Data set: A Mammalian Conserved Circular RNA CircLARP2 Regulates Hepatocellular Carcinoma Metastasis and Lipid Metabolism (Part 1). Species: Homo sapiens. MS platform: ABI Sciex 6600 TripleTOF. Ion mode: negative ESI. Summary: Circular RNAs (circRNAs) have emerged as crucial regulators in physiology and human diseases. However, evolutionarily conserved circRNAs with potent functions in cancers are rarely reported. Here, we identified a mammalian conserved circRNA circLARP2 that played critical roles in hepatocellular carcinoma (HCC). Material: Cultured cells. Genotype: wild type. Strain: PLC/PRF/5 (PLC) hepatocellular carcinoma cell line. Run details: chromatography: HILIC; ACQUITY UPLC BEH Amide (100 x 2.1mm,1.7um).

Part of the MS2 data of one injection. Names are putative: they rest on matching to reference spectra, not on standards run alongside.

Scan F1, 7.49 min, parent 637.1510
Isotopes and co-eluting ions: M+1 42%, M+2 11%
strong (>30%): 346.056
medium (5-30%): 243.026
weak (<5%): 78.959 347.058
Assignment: C21H30N6O15P-; most likely C21H31N6O15P as [M-H]-. No structure assigned. Likely class: Purine nucleotides. Estimated probability 0.94.
Possible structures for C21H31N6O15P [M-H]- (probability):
  CC(=O)NC1C(O)CC(OP(=O)(O)OCC2OC(n3cnc4c(N)ncnc43)C(O)C2O)(C(=O)O)OC1C(O)C(O)CO (in silico) 17%
  something else 83%

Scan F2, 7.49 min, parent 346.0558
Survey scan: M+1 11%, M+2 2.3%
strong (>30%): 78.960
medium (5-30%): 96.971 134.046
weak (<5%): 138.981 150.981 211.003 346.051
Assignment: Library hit: adenosine 5'-monophosphate; C10H14N5O7P; [M-H]-; Nc1ncnc2c1ncn2C1OC(COP(=O)(O)O)C(O)C1O. Alternative with the same formula: 3'-AMP (Nc1ncnc2c1ncn2C1OC(CO)C(OP(=O)(O)O)C1O). Belongs to Purine nucleotides. Co-elutes with F1, which gives this ion as a fragment: possibly formed in the source.

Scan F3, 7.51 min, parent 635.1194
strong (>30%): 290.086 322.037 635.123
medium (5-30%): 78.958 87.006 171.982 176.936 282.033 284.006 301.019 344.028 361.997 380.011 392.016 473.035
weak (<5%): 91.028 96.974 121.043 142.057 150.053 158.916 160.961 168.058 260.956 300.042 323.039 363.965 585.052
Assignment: Composition C20H29N4NaO16P-; not identified further. Likely class: Pyrimidine nucleotides. This ion alone may not settle the call. Estimated probability 0.92.

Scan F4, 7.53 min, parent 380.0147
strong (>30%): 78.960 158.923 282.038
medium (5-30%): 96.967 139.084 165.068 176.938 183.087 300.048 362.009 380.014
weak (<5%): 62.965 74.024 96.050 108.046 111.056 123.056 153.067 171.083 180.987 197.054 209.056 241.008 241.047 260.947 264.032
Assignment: Main product ions: 300.048 C8H15NO9P-, 282.038 C8H13NO8P-, 183.087 C6H15O6-, 165.068 C6H14O3P-, 153.067 C5H14O3P-, 78.960 O3P-. Composition C8H16NO12P2-; not identified further. Likely class: Organooxygen compounds. Estimated probability 0.98.

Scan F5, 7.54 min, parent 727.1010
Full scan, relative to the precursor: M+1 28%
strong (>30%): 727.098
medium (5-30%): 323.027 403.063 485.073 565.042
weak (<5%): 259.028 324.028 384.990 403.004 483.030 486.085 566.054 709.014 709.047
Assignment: Composition C21H33N2O22P2-; not identified further. Estimated probability 0.93.

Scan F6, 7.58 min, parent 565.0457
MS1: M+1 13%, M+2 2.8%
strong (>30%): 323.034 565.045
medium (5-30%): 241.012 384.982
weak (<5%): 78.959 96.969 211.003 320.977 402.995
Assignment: Composition C15H23N2O17P2-; not identified further. Likely class: Pyrimidine nucleotides. Estimated probability 1.00.

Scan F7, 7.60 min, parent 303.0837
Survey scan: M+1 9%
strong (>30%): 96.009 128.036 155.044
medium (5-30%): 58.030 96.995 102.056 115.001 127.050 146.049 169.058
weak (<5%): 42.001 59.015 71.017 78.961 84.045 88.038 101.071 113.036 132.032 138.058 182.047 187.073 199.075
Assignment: Assigned ions: 128.036 C5H6NO3-, 96.009 C4H2NO2-. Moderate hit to spaglumic acid, OC(=O)C(CCC(=O)O)NC(=O)C(CC(=O)O)NC(C)=O; C11H16N2O8 as [M-H]-. The formula is firmer than the structure. Class: Organic acids and derivatives / Carboxylic acids and derivatives.

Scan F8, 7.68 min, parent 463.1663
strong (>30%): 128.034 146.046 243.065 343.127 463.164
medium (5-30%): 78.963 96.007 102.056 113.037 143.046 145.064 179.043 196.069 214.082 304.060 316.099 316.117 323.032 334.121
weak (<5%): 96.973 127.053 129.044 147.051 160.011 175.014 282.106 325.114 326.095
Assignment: Peaks explained: 316.117 C12H18N3O7-, 243.065 C14H11O4-, 214.082 C8H12N3O4-, 146.046 C5H8NO4-. C17H27N4O11-; most likely C17H28N4O11 as [M-H]-. No structure assigned. Estimated probability 0.93.
Possible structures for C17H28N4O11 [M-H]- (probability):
  CC(=O)NC1C(NC(=O)CC(N)C(=O)NC(CCC(=O)O)C(=O)O)OC(CO)C(O)C1O (in silico) 11%
  something else 89%

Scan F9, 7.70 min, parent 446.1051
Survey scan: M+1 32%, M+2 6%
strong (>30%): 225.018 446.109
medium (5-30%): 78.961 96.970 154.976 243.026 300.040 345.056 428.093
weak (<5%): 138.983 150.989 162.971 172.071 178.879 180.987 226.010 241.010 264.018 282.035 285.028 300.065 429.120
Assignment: Fragments: 243.026 C6H12O8P-, 154.976 C2H4O6P-, 96.970 H2O4P-. C14H25NO13P-; most likely C14H26NO13P as [M-H]-. No structure assigned. Likely class: Organooxygen compounds. Estimated probability 0.94.

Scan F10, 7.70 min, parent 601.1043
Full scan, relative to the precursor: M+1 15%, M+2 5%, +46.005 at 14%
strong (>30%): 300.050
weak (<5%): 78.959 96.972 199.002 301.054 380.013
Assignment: Composition C16H31N2O18P2-; not identified further. Likely class: Organooxygen compounds. Estimated probability 0.98.

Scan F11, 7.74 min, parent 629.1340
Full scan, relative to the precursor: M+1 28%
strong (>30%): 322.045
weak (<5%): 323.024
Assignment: C20H30N4O17P-; most likely C20H31N4O17P as [M-H]-. No structure assigned. Estimated probability 0.98.
Possible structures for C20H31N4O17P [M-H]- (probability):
  CMP-N-glycoloyl-beta-neuraminic acid, Nc1ccn(C2OC(COP(=O)(O)OC3(C(=O)O)CC(O)C(NC(=O)CO)C(C(O)C(O)CO)O3)C(O)C2O)c(=O)n1 49%
  Nc1ccn(C2OC(COP(=O)(O)OCC(O)C(O)C3OC(O)(C(=O)O)CC(O)C3NC(=O)CO)C(O)C2O)c(=O)n1 4%
  CC(=O)NC1C(O)CC(OOP(=O)(O)OCC2OC(n3ccc(N)nc3=O)C(O)C2O)(C(=O)O)OC1C(O)C(O)CO 3%
  something else 44%

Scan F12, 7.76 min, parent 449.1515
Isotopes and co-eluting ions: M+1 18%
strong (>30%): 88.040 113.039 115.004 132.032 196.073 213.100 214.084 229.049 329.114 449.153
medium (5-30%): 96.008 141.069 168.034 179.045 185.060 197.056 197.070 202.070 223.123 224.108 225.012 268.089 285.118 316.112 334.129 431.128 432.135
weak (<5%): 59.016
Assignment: Fragment formulas: 213.100 C8H13N4O3-, 196.073 C8H10N3O3-, 132.032 C4H6NO4-, 115.004 C4H3O4-, 113.039 C9H5-, 88.040 C3H6NO2-. C16H25N4O11-; most likely C16H26N4O11 as [M-H]-. No structure assigned. Estimated probability 0.98.
Possible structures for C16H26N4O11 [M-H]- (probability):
  CC(=O)NC1C(NC(=O)CC(N)C(=O)NC(CC(=O)O)C(=O)O)OC(CO)C(O)C1O (in silico) 12%
  something else 88%

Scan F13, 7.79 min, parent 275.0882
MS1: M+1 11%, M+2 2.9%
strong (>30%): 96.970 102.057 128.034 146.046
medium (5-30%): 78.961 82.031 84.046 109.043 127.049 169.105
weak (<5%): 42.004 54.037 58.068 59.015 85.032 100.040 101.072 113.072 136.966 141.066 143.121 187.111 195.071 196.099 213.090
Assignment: Assigned ions: 128.034 C5H6NO3-, 102.057 C4H8NO2-. Composition C10H15N2O7-; not identified further. Likely class: Carboxylic acids and derivatives. Estimated probability 0.99.

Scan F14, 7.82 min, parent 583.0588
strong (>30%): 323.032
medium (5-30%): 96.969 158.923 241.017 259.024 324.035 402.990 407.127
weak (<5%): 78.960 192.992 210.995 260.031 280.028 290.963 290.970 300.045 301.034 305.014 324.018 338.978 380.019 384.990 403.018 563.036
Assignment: Precursor ion composition C15H25N2O18P2-; no structure assigned.

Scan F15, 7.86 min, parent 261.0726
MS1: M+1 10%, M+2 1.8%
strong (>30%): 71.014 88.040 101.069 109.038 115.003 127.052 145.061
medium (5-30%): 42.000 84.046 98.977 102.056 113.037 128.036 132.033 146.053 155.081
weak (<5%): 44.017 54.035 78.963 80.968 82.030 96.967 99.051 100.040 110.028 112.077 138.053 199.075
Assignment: Peaks explained: 145.061 C5H9N2O3-, 127.052 C5H7N2O2-, 115.003 C4H3O4-, 102.056 C4H8NO2-, 88.040 C3H6NO2-, 71.014 C3H3O2-. Composition C9H13N2O7-; not identified further. Likely class: Carboxylic acids and derivatives. Estimated probability 1.00.

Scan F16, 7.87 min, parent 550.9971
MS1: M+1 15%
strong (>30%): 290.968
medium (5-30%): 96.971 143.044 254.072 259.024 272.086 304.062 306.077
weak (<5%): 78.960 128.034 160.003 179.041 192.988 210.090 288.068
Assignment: Main product ions: 290.968 C5H9O10P2-, 259.024 C6H12O9P-. C11H22O19P3-; most likely C11H23O19P3 as [M-H]-. No structure assigned. Likely class: Organooxygen compounds. Estimated probability 0.93.
Possible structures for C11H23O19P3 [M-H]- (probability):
  O=P(O)(O)OC1OC(COP(=O)(O)OP(=O)(O)OC2OC(CO)C(O)C(O)C2O)C(O)C1O (in silico) 4%
  O=P(O)(O)OC1C(O)C(O)C(O)C(O)C1OP(=O)(O)OC1C(O)C(O)C(O)C1OP(=O)(O)O (in silico) 3%
  O=P(O)(O)OC1C(O)C(O)C(O)C(OP(=O)(O)OC2C(O)C(O)C(O)C2OP(=O)(O)O)C1O (in silico) 3%
  something else 90%

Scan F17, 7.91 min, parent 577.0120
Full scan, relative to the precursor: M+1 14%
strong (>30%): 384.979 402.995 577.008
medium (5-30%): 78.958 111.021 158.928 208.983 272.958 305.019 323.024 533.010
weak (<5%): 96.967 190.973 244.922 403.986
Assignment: C15H19N2O18P2-; most likely C15H20N2O18P2 as [M-H]-. No structure assigned. Likely class: Pyrimidine nucleotides. Estimated probability 0.99.
Possible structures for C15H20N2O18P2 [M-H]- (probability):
  O=C(O)C1OC(OP(=O)(O)OP(=O)(O)OCC2OC(n3ccc(=O)[nH]c3=O)C(O)C2O)C(O)C(O)C1=O (in silico) 15%
  something else 85%

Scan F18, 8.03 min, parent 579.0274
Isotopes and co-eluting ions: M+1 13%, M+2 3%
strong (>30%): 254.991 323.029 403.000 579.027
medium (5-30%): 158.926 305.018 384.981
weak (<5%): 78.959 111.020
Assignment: [M-H]- of Uridine 5'-diphosphoglucuronic acid (C15H22N2O18P2); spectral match. O=C(O)C1OC(OP(=O)(O)OP(=O)(O)OCC2OC(n3ccc(=O)[nH]c3=O)C(O)C2O)C(O)C(O)C1O Regioisomers cannot be ruled out by MS2. (Nucleosides, nucleotides, and analogues > Pyrimidine nucleotides)

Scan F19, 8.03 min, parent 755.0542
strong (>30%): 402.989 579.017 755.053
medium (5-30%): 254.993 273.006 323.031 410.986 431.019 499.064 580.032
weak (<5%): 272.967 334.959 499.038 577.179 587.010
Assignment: Composition C21H29N2O24P2-; not identified further. Likely class: Pyrimidine nucleotides. Estimated probability 0.93.

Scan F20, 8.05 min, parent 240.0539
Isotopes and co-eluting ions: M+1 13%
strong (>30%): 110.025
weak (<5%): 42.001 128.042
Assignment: Composition C10H10NO6-; not identified further. Estimated probability 0.99.
